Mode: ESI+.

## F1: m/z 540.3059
TOP (over 70%): 215.1120 | HIGH (30 to 70%): 200.1100 | MID (10 to 30%): 70.0067 155.0811 183.0811 [C13H11O+] 216.1152 228.1086 308.1803 409.2357 537.3007
Ion C24H43N7O5P+; neutral C24H42N7O5P, RDBE 8; structure open. Elutes at 183 s.

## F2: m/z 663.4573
TOP (over 70%): 495.2638 [C30H40O4P+ loss of C12H24] 551.3277 [C34H48O4P+ loss of C8H16] | HIGH (30 to 70%): 496.2654 552.3290 607.3930 [C38H56O4P+ loss of C4H8] | MID (10 to 30%): 439.1962 608.3938 663.4571 [precursor] | LOW (up to 10%): 383.1342 440.2021
Putatively Tris(2,4-di-tert-butylphenyl)phosphate (C42H63O4P, [M+H]+): CC(C)(C)c1ccc(OP(=O)(Oc2ccc(C(C)(C)C)cc2C(C)(C)C)Oc2ccc(C(C)(C)C)cc2C(C)(C)C)c(C(C)(C)C)c1. Elutes at 504 s.

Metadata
Acquired on: impact HD
Preparation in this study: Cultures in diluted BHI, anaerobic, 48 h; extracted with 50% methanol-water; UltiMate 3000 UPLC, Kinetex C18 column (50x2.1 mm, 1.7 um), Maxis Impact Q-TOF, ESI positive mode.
Extract: 50% methanol-water
Setting: anaerobic
Time: 48 h
Treatment: coffee extract
Medium: diluted BHI
Run type: medium control
Title: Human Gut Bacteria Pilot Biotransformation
